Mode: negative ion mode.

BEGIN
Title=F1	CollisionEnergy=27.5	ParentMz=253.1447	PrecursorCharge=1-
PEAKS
59.0138 | 8 (C2H3O2-)
69.0346 | 9 (C4H5O-)
71.0502 | 9 (C4H7O-)
81.0346 | 92 (C5H5O-)
83.0503 | 57 (C5H7O-)
84.0216 | 10
95.0504 | 10 (C6H7O-)
97.0296 | 15 (C5H5O2-)
99.0453 | 88 (C5H7O2-)
101.0611 | 12 (C5H9O2-)
109.0659 | 9 (C7H9O-)
111.0452 | 16 (C6H7O2-)
151.0763 | 10 (C9H11O2-)
155.1078 | 9 (C9H15O2- loss of C5H6O2)
171.1027 | 34 (C9H15O3- loss of C5H6O)
191.1446 | 18 (C13H19O- loss of CH2O3)
193.1234 | 44 (C12H17O2- loss of C2H4O2)
196.0745 | 8
209.1185 | 8 (C12H17O3- loss of C2H4O)
209.1552 | 13 (C13H21O2- loss of CO2)
235.1340 | 100 (C14H19O3- loss of H2O)
253.1447 | 86 (C14H21O4- precursor)
END
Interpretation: The ion is C14H21O4-. Confidence 1.00.

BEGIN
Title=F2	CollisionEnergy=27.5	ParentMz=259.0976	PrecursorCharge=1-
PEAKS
69.0347 | 8 (C4H5O-)
81.0346 | 7 (C5H5O-)
83.0502 | 7 (C5H7O-)
93.0348 | 6 (C6H5O-)
95.0504 | 26 (C6H7O-)
97.0296 | 48 (C5H5O2-)
107.0504 | 21 (C7H7O-)
133.0661 | 9 (C9H9O-)
147.0452 | 15 (C9H7O2-)
159.0816 | 21 (C11H11O-)
183.0815 | 18 (C13H11O- loss of C2H4O3)
185.0979 | 8 (C13H13O- loss of C2H2O3)
187.1131 | 16 (C13H15O- loss of C2O3)
197.0973 | 18 (C14H13O- loss of CH2O3)
211.0764 | 38 (C14H11O2- loss of CH4O2)
213.0922 | 39 (C14H13O2- loss of CH2O2)
215.1075 | 17 (C14H15O2- loss of CO2)
223.0764 | 7 (C15H11O2- loss of 2 H2O)
226.0633 | 8 (C14H10O3-•)
231.1026 | 11 (C14H15O3- loss of CO)
241.0871 | 73 (C15H13O3- loss of H2O)
259.0975 | 100 (C15H15O4- precursor)
END
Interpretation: The ion is C15H15O4-. Confidence 1.00.

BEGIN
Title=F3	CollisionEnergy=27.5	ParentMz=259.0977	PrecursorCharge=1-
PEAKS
109.0297 | 13 (C6H5O2-)
122.0376 | 11 (C7H6O2-•)
134.0376 | 28 (C8H6O2-•)
135.0456 | 10 (C8H7O2-)
145.0662 | 10 (C10H9O-)
147.0454 | 100 (C9H7O2-)
148.0534 | 10
149.0610 | 56 (C9H9O2-)
162.0324 | 10 (C9H6O3-•)
175.0403 | 19 (C10H7O3- loss of C5H8O)
176.0480 | 46 (C10H8O3-•)
177.0558 | 56 (C10H9O3- loss of C5H6O)
197.0972 | 12 (C14H13O- loss of CH2O3)
212.0844 | 14 (C14H12O2-•)
213.0922 | 18 (C14H13O2- loss of CH2O2)
214.0637 | 11 (C13H10O3-•)
226.0635 | 20 (C14H10O3-•)
229.0867 | 11 (C14H13O3- loss of CH2O)
231.1028 | 11 (C14H15O3- loss of CO)
241.0871 | 70 (C15H13O3- loss of H2O)
244.0741 | 18 (C14H12O4-•)
259.0976 | 90 (C15H15O4- precursor)
END
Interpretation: The ion is C15H15O4-. Confidence 1.00.

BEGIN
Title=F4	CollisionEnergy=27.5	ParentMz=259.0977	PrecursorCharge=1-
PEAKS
97.0660 | 7 (C6H9O-)
133.0297 | 29 (C8H5O2-)
161.0246 | 100 (C9H5O3- loss of C6H10O)
END
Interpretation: The ion is C15H15O4-. Confidence 0.99.

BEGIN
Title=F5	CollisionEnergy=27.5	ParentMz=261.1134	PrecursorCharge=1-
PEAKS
133.0297 | 17 (C8H5O2-)
134.0376 | 12 (C8H6O2-•)
135.0454 | 100 (C8H7O2-)
161.0246 | 27 (C9H5O3-)
179.0351 | 49 (C9H7O4- loss of C6H10)
261.1133 | 96 (C15H17O4- precursor)
END
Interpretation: The ion is C15H17O4-. Class: Cinnamic acids and derivatives. Confidence 1.00.

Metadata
Source given for the study: Leonurus japonicus
Acquired on: Q Exactive
Title: Reference metabolome of Leonurus japonicus, several tissues, redundant spectra removed
